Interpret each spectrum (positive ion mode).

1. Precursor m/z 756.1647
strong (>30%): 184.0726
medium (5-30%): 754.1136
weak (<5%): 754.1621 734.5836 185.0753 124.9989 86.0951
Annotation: Level 4: C32H27F2N7O13 | [M+H]+. tR 6.4 min.

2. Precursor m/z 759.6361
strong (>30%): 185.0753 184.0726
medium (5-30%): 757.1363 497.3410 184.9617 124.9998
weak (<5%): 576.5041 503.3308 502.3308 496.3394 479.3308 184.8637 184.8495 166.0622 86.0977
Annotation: SM 38:1;O2, C43H87N2O6P, [M+H]+; sphingomyelin by its class-specific fragments. Sum composition; the individual chains are not resolved. tR 6.4 min.
Peak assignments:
  184.0726 C5H15NO4P+
  124.9998 C2H6O4P+
  86.0977 C5H12N+

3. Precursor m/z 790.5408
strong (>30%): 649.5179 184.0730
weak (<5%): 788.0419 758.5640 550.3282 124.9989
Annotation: The ion is C45H77NO8P+. Class: Glycerophospholipids. Estimated probability 0.98. tR 6.5 min.
Peak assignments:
  550.3282 C30H49NO6P+
  184.0730 C5H15NO4P+

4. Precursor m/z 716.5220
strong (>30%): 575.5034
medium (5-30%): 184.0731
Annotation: The ion is C39H75NO8P+. Class: Glycerophospholipids. Estimated probability 0.99. tR 6.5 min.
Peak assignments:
  575.5034 C37H67O4+
  184.0731 C5H15NO4P+

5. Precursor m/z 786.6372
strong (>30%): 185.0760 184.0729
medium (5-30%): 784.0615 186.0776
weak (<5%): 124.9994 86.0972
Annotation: Level 4: C45H89NO7P+. tR 6.5 min.
Peak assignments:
  184.0729 C5H15NO4P+
  124.9994 C2H6O4P+

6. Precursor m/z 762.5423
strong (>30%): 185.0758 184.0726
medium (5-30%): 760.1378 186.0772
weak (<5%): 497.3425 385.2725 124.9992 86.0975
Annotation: Lipid: PC O-36:7 (C44H76NO7P, [M+H]+). Only the total of carbons and double bonds is known. tR 6.8 min.
Peak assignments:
  184.0726 C5H15NO4P+

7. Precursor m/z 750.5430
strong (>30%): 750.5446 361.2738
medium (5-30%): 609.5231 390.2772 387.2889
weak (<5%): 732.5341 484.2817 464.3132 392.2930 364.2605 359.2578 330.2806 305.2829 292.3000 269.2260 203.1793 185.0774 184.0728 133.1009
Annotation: The ion is C43H77NO7P+. Class: Glycerophospholipids. Estimated probability 0.99. tR 6.9 min.
Peak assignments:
  750.5446 C43H77NO7P+ precursor
  732.5341 C43H75NO6P+ loss of H2O
  484.2817 C25H43NO6P+
  387.2889 C25H39O3+
  364.2605 C18H39NO4P+
  361.2738 C23H37O3+
  203.1793 C15H23+
  184.0728 C5H15NO4P+

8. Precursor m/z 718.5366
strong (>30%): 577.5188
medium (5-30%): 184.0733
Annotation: The ion is C39H77NO8P+. Class: Glycerophospholipids. Estimated probability 0.99. tR 6.9 min.
Peak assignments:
  577.5188 C37H69O4+
  184.0733 C5H15NO4P+

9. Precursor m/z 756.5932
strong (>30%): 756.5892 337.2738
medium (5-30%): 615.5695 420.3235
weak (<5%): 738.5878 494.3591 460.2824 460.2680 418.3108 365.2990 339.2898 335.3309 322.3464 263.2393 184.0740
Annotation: The ion is C43H83NO7P+. Class: Glycerophospholipids. Estimated probability 1.00. tR 8.0 min.
Peak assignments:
  756.5892 C43H83NO7P+ precursor
  615.5695 C41H75O3+
  460.2824 C23H43NO6P+
  420.3235 C22H47NO4P+
  418.3108 C22H45NO4P+
  339.2898 C21H39O3+
  337.2738 C21H37O3+
  335.3309 C23H43O+
  184.0740 C5H15NO4P+

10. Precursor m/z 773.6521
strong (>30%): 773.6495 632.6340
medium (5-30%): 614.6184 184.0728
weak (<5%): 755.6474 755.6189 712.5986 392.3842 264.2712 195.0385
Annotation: The ion is C44H90N2O6P+. Class: Organic phosphoric acids and derivatives. Estimated probability 1.00. tR 8.4 min.
Peak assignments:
  773.6495 C44H90N2O6P+ precursor
  755.6474 C44H88N2O5P+ loss of H2O
  712.5986 C42H83NO5P+ loss of C2H7NO
  632.6340 C42H82NO2+
  184.0728 C5H15NO4P+

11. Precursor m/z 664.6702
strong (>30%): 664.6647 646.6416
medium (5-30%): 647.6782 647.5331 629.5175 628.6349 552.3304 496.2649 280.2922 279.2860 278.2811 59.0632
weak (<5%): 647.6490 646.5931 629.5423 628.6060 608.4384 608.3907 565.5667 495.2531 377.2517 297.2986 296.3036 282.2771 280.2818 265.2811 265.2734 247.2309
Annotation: Unassigned. tR 8.7 min.

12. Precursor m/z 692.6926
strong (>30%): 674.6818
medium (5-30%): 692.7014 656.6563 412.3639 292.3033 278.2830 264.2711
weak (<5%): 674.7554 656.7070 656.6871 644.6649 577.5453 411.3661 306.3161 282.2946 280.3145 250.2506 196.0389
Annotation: C45H90NO3+; most likely C45H89NO3 as [M+H]+. No structure assigned. Class: Sphingolipids. Estimated probability 0.96. tR 9.5 min.
Peak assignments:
  674.6818 C45H88NO2+ loss of H2O
  278.2830 C19H36N+
  264.2711 C18H34N+

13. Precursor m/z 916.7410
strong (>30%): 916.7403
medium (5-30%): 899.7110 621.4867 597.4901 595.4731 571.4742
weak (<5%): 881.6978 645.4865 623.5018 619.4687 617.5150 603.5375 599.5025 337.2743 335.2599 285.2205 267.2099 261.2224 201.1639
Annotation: Level 3: TG 56:10 | C59H94O6 | [M+NH4]+. tR 9.7 min.
Peak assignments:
  916.7403 C59H98NO6+ precursor
  899.7110 C59H95O6+ loss of NH3
  645.4865 C43H65O4+
  623.5018 C41H67O4+
  621.4867 C41H65O4+
  619.4687 C41H63O4+
  617.5150 C39H69O5+
  603.5375 C39H71O4+
  597.4901 C39H65O4+
  595.4731 C39H63O4+
  571.4742 C37H63O4+
  337.2743 C21H37O3+
  335.2599 C21H35O3+
  285.2205 C20H29O+
  267.2099 C20H27+

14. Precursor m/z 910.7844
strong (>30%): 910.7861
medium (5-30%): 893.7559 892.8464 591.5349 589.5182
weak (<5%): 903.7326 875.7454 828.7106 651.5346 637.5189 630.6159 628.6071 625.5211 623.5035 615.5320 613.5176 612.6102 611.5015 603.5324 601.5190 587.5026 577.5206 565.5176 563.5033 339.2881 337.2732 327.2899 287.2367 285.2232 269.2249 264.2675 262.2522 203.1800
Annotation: The ion is C58H104NO6+. Class: Glycerolipids. Estimated probability 0.99. tR 10.3 min.
Peak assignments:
  910.7861 C58H104NO6+ precursor
  893.7559 C58H101O6+ loss of NH3
  875.7454 C58H99O5+ loss of H2O + NH3
  828.7106 C52H94NO6+ loss of C6H10
  651.5346 C43H71O4+
  637.5189 C42H69O4+
  630.6159 C42H80NO2+
  628.6071 C42H78NO2+
  625.5211 C41H69O4+
  623.5035 C41H67O4+
  615.5320 C40H71O4+
  613.5176 C40H69O4+
  612.6102 C42H78NO+
  611.5015 C40H67O4+
  601.5190 C39H69O4+
  591.5349 C38H71O4+
  589.5182 C38H69O4+
  587.5026 C38H67O4+
  577.5206 C37H69O4+
  565.5176 C36H69O4+
  563.5033 C36H67O4+
  339.2881 C21H39O3+
  337.2732 C21H37O3+
  327.2899 C20H39O3+
  287.2367 C20H31O+
  264.2675 C18H34N+
  262.2522 C18H32N+

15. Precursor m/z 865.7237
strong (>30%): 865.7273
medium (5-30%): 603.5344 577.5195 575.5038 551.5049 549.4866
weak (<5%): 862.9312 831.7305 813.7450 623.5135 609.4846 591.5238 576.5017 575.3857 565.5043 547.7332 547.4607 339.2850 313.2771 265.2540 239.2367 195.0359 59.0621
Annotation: Ion formula probably C54H98NaO6+. tR 10.4 min.
Peak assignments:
  865.7273 C54H98NaO6+ precursor
  609.4846 C38H66NaO4+
  339.2850 C19H40NaO3+
  265.2540 C18H33O+
  239.2367 C16H31O+

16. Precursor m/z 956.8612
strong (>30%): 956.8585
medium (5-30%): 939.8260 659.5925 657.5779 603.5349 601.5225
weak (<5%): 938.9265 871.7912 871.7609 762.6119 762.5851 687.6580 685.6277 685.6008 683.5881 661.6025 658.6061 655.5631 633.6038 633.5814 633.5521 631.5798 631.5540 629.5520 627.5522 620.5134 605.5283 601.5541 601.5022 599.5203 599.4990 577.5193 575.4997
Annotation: The ion is C61H114NO6+. Class: Glycerolipids. Estimated probability 1.00. tR 11.0 min.
Peak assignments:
  956.8585 C61H114NO6+ precursor
  871.7912 C60H103O3+ loss of CH11NO3
  659.5925 C43H79O4+
  657.5779 C43H77O4+
  655.5631 C43H75O4+
  633.5814 C41H77O4+
  629.5520 C41H73O4+
  627.5522 C38H75O6+
  603.5349 C39H71O4+
  601.5541 C40H73O3+
  601.5225 C39H69O4+
  599.5203 C36H71O6+
  599.4990 C39H67O4+
  577.5193 C37H69O4+
  575.4997 C37H67O4+

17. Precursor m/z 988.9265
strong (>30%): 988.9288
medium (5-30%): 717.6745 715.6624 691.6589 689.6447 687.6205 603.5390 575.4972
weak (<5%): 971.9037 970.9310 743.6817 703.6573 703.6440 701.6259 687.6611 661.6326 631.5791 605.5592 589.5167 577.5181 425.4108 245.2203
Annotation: The ion is C63H122NO6+. Class: Glycerolipids. Estimated probability 1.00. tR 11.7 min.
Peak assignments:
  988.9288 C63H122NO6+ precursor
  971.9037 C63H119O6+ loss of NH3
  717.6745 C47H89O4+
  715.6624 C47H87O4+
  703.6573 C46H87O4+
  691.6589 C45H87O4+
  689.6447 C45H85O4+
  687.6611 C46H87O3+
  603.5390 C39H71O4+
  577.5181 C37H69O4+

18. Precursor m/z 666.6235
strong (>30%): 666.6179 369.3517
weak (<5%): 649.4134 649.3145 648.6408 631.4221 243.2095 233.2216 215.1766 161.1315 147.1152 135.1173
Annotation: The ion is C45H80NO2+. Class: Steroids and steroid derivatives. Estimated probability 1.00. tR 14.0 min.
Peak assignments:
  666.6179 C45H80NO2+ precursor
  369.3517 C27H45+

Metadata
Organism: Homo sapiens
Sample: treatment: aromatase inhibitor therapy; time: 3 months; method: positive mode; clinical group: no significant arthralgia, stayed on therapy; material: serum
Project: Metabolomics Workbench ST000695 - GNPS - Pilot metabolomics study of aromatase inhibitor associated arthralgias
